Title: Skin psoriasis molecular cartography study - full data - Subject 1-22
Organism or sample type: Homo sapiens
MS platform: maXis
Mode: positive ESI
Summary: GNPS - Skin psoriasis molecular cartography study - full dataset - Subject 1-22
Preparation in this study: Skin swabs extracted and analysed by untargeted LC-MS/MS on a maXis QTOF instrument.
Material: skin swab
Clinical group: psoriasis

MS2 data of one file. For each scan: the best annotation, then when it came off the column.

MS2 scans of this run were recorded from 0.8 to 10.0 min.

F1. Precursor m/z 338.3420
{83.0867, 10} (C6H11+)
{95.0860, 18} (C7H11+)
{97.1003, 11} (C7H13+)
{100.0767, 8} (C5H10NO+)
{100.1128, 8} (C6H14N+)
{107.0871, 8}
{111.0819, 20}
{111.1179, 12} (C8H15+)
{114.0924, 17} (C6H12NO+)
{123.1135, 8}
{135.1183, 11}
{149.1314, 8} (C11H17+ loss of C11H27NO)
{163.1474, 16} (C12H19+ loss of C10H25NO)
{170.1555, 9}
{177.1626, 8} (C13H21+ loss of C9H23NO)
{184.1707, 20} (C11H22NO+ loss of C11H22)
{191.1860, 7}
{226.2173, 12} (C14H28NO+ loss of C8H16)
{240.2351, 9}
{254.2475, 13} (C16H32NO+ loss of C6H12)
{268.2614, 8} (C17H34NO+ loss of C5H10)
{282.2772, 11} (C18H36NO+ loss of C4H8)
{296.2910, 10}
{303.3050, 47} (C22H39+ loss of H2O + NH3)
{304.3084, 9}
{321.3146, 184} (C22H41O+ loss of NH3)
{322.3174, 27}
{338.3418, 999} (C22H44NO+ (precursor))
F2. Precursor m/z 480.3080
{111.0393, 116}
{135.1115, 60}
{170.7998, 118}
{216.0576, 73}
{245.1381, 69}
{252.0347, 142}
{282.2846, 102}
{284.9136, 118}
{308.2911, 113}
{316.2608, 107}
{325.2754, 76} (C20H37O3+ loss of C3H10NO4P)
{325.8756, 116}
{332.2231, 118} (C20H30NO3+ loss of C3H17O4P)
{335.2180, 51}
{339.2877, 999} (C21H39O3+ loss of C2H8NO4P)
{340.2899, 111}
{341.0222, 60}
{373.1611, 116}
{377.1416, 122}
{419.2459, 73}
{422.3398, 89}
{462.3017, 87}
{477.2487, 151}
{478.4373, 71}
{480.3102, 149} (C23H47NO7P+ (precursor))
F3. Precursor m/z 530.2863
{103.0402, 85}
{203.1772, 86}
{244.0574, 52} (C6H15NO7P+)
{269.2281, 85} (C20H29+)
{389.2683, 999} (C24H37O4+ loss of C2H8NO4P)
{390.2733, 283}
{530.2924, 252} (C26H45NO8P+ (precursor))
F4. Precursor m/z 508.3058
{95.0864, 41} (C7H11+)
{184.0730, 48} (C5H15NO4P+)
{308.2973, 50}
{367.2837, 999} (C22H39O4+ loss of C2H8NO4P)
{368.2915, 190} (C18H43NO4P+ loss of C6H4O4)
{508.2989, 107} (C24H47NO8P+ (precursor))
F5. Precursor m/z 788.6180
{97.0985, 389}
{115.0710, 344}
{127.1448, 213}
{133.0890, 643} (C9H11N+•)
{155.0683, 201}
{175.1231, 344}
{177.1093, 799}
{184.0434, 201}
{184.0745, 733}
{189.1298, 184}
{201.1277, 299} (C14H17O+)
{269.1345, 221}
{287.1082, 233}
{327.1948, 180}
{363.1767, 201}
{381.2987, 262} (C23H41O4+)
{407.3014, 217}
{427.2246, 246}
{455.2653, 229}
{468.2495, 233}
{517.2775, 237}
{524.3596, 209}
{541.3959, 225}
{543.2838, 192}
{751.4642, 217}
{771.5932, 217} (C44H84O8P+ loss of NH3)
{785.4479, 201}
{788.6150, 999} (C44H87NO8P+ (precursor))

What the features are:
F1 (338.3420): Lipid FA 22:1 amide (C22H43NO, [M+H]+); chains and positions are not fixed. Observed at 8.3 min.
F2 (480.3080): Fragments are those of a lysophosphatidylethanolamine. Mass fits LPE 18:1, C23H46NO7P, as [M+H]+. Observed at 5.9 min.
F3 (530.2863): The ion is C26H45NO8P+. Class: Glycerophospholipids. Observed at 5.9 min.
F4 (508.3058): Ion C24H47NO8P+, likely [M+H]+ of C24H46NO8P; structure open. Class: Glycerophospholipids. Observed at 6.2 min.
Possible structures for C24H46NO8P [M+H]+ (probability): 0.07 CCCCCCCCC=CCCCCCCCC(=O)OCC(COP(=O)(O)OCCN)OC=O (in silico); 0.05 CCCCCCCCC=CCCCCCCCC(=O)OC(COC=O)COP(=O)(O)OCCN (in silico); 0.88 none of these
F5 (788.6180): [M+H]+ of PC 36:1, C44H86NO8P (rule-based lipid annotation). Observed at 7.7 min.
